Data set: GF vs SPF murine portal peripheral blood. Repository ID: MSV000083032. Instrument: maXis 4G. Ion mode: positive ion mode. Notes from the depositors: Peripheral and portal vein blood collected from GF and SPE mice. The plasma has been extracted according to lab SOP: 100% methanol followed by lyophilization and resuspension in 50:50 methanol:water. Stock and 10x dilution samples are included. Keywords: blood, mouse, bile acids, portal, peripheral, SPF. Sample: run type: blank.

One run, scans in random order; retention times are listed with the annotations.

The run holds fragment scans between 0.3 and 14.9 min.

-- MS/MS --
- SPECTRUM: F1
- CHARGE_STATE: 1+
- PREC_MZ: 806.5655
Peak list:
86.0979(0.018)
98.0726(0.023)
104.1071(0.027)
125.0020(0.074)
146.9847(0.017)
148.9907(0.018)
184.0738(1.000) C5H15NO4P+
185.0779(0.046)
188.0107(0.019)
208.0417(0.017)
211.0952(0.018)
246.9899(0.018)
257.0367(0.016)
262.8756(0.017)
295.0243(0.020)
334.9314(0.017)
350.2689(0.018)
393.2928(0.018)
422.6714(0.020)
435.0123(0.016)
437.1787(0.016)
460.9887(0.016)
509.9453(0.016)
538.2186(0.019)
579.2691(0.018)
583.5148(0.017)
591.7324(0.016)
602.0101(0.026)
602.5206(0.016)
603.5237(0.016)
639.7540(0.018)
667.3149(0.017)
745.1200(0.018)
759.5660(0.018)
804.5395(0.048)
806.5553(0.139)
-> Lipid: PC 38:6 (C46H80NO8P, [M+H]+). Sum composition; the individual chains are not resolved. Retention 10.2 min.

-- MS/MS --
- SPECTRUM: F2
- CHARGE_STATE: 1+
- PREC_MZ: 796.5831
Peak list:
86.0971(0.063) C5H12N+
113.0959(0.033)
125.0011(0.066) C2H6O4P+
149.0919(0.046)
167.0306(0.034)
170.0920(0.038)
184.0744(1.000) C5H15NO4P+
185.0741(0.081)
197.1174(0.028)
202.9003(0.032)
207.0988(0.034)
221.1133(0.029)
228.1777(0.034)
247.7998(0.029)
249.1040(0.029)
263.0795(0.045)
266.9598(0.037)
286.9904(0.046)
323.1002(0.032)
359.1697(0.046)
367.2299(0.039)
389.2043(0.036)
393.2661(0.037)
463.2634(0.038)
480.0053(0.031)
481.1550(0.036)
481.2405(0.028)
529.4559(0.029)
612.5863(0.032)
614.6511(0.045)
624.5223(0.031)
692.0637(0.038)
761.5795(0.029)
769.9427(0.041)
779.4264(0.035)
796.5916(0.194) precursor
-> Ion formula C45H83NO8P+; adduct and structure open. Likely class: Glycerophospholipids. Retention 11.1 min.

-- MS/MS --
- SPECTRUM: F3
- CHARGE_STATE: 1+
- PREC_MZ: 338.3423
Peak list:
81.0719(0.063)
83.0871(0.098)
95.0861(0.029) C7H11+
97.0658(0.018) C6H9O+
97.1028(0.026)
100.0771(0.034) C5H10NO+
109.1021(0.034) C8H13+
111.0817(0.028) C7H11O+
111.1179(0.046) C8H15+
114.0930(0.047) C6H12NO+
115.0946(0.014)
121.1024(0.019) C9H13+
125.0965(0.015) C8H13O+
125.1342(0.024) C9H17+
128.1097(0.020)
135.1185(0.055) C10H15+
139.1134(0.015) C9H15O+ loss of C13H29N
142.1232(0.045) C8H16NO+ loss of C14H28
149.1338(0.024) C11H17+ loss of C11H27NO
153.1302(0.021)
153.1650(0.016) C11H21+ loss of C11H23NO
156.1398(0.017) C9H18NO+ loss of C13H26
163.1486(0.014) C12H19+ loss of C10H25NO
170.1547(0.024) C10H20NO+ loss of C12H24
184.1710(0.016) C11H22NO+ loss of C11H22
191.1789(0.018)
195.1725(0.014)
198.1886(0.021)
226.2194(0.030)
240.2347(0.018) C15H30NO+ loss of C7H14
254.2495(0.014) C16H32NO+ loss of C6H12
303.3054(0.083) C22H39+ loss of H2O + NH3
304.3121(0.020)
321.3170(0.223) C22H41O+ loss of NH3
322.3199(0.050)
338.3429(1.000) precursor
-> Likely formula C22H43NO ([M+H]+, ion C22H44NO+). Likely class: Fatty Acyls. Retention 12.5 min.

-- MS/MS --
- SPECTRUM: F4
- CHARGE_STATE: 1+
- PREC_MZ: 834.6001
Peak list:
86.0969(0.017)
98.9867(0.010)
125.0017(0.053)
166.0644(0.020)
184.0742(1.000) C5H15NO4P+
185.0770(0.071)
653.6166(0.011)
776.5895(0.014)
830.4836(0.010)
831.5022(0.011)
831.5190(0.014)
832.5771(0.018)
834.6022(0.291) precursor
-> Lipid: PC 40:6 (C48H84NO8P, [M+H]+). Retention 12.5 min.

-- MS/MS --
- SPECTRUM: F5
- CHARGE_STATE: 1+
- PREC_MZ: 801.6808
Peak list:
80.9481(0.037)
86.0948(0.028)
104.1044(0.022)
113.0659(0.021)
114.9630(0.023)
123.0392(0.026)
125.0035(0.114)
144.0805(0.028)
167.0003(0.026)
184.0739(1.000) C5H15NO4P+
185.0728(0.101)
252.1161(0.022)
259.0953(0.027)
287.9070(0.026)
305.1984(0.025)
322.0575(0.026)
362.0692(0.023)
387.2007(0.023)
470.7740(0.029)
476.0968(0.024)
478.1890(0.030)
489.2282(0.024)
491.3450(0.022)
496.6821(0.026)
504.3326(0.023)
530.3641(0.026)
544.7897(0.021)
615.5589(0.039)
624.5074(0.028)
666.7444(0.024)
742.0393(0.028)
746.4833(0.026)
797.5800(0.034)
798.6184(0.047)
799.6761(0.025)
801.6866(0.072) precursor
-> [M+H]+ of SM 41:1;O2, C46H93N2O6P (rule-based lipid annotation). Only the total of carbons and double bonds is known. Retention 11.3 min.

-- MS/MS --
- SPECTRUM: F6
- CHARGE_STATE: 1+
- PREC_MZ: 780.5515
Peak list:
86.0981(0.029)
125.0023(0.107)
146.9854(0.018)
166.0635(0.017)
184.0745(1.000) C5H15NO4P+
185.0796(0.063)
577.5308(0.011)
693.9952(0.027)
694.9930(0.010)
736.0645(0.010)
-> phosphatidylcholine; PC 36:5; C44H78NO8P; [M+H]+. Retention 11.2 min.

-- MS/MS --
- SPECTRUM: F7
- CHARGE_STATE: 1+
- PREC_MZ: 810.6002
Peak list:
86.0983(0.030)
125.0009(0.075) C2H6O4P+
184.0740(1.000) C5H15NO4P+
185.0773(0.075)
186.0779(0.018)
284.1627(0.012)
806.5614(0.016)
807.5674(0.012)
808.5842(0.094)
810.5983(0.173) precursor
-> Fragments are those of a phosphatidylcholine. Mass fits PC 38:4, C46H84NO8P, as [M+H]+. Only the total of carbons and double bonds is known. Retention 10.4 min.

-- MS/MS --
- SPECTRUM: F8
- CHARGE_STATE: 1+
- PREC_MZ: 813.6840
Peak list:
86.0978(0.028)
125.0012(0.057) C2H6O4P+
184.0740(1.000) C5H15NO4P+
185.0755(0.055)
809.6006(0.021)
810.5992(0.158)
811.6002(0.084)
813.6823(0.149) precursor
-> Fragments are those of a sphingomyelin. Mass fits SM 42:2;O2, C47H93N2O6P, as [M+H]+. Sum composition; the individual chains are not resolved. Retention 10.6 min.

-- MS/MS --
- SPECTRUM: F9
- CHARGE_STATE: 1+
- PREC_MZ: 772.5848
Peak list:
86.0972(0.045) C5H12N+
89.0563(0.032)
125.0010(0.097) C2H6O4P+
141.0891(0.021)
165.0533(0.024)
174.9515(0.028)
180.9913(0.035)
184.0743(1.000) C5H15NO4P+
185.0794(0.083)
186.0772(0.050)
191.0022(0.022)
195.0090(0.021)
201.1715(0.026)
209.0794(0.042)
216.9539(0.023)
229.0023(0.041)
236.9606(0.021)
246.9259(0.021)
282.2872(0.022)
317.9362(0.028)
341.1844(0.031)
407.1978(0.023)
409.2914(0.022)
410.8906(0.023)
427.9591(0.026)
429.9364(0.027)
444.4374(0.026)
549.2696(0.027)
580.8675(0.022)
635.2788(0.027)
637.5583(0.027)
693.9944(0.034)
752.9223(0.026)
769.6051(0.048)
770.5981(0.053)
772.5835(0.219) precursor
-> Ion formula C43H83NO8P+; adduct and structure open. Likely class: Glycerophospholipids. Retention 11.7 min.

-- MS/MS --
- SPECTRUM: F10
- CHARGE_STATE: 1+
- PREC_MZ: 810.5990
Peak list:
86.0977(0.039)
104.1081(0.011)
125.0011(0.051) C2H6O4P+
146.9811(0.033)
184.0745(1.000) C5H15NO4P+
185.0773(0.063)
186.0799(0.010)
264.2661(0.014)
625.5158(0.019)
808.5828(0.112)
810.6003(0.128) precursor
-> Likely formula C46H84NO8P ([M+H]+, ion C46H85NO8P+). Likely class: Glycerophospholipids. Retention 12.1 min.
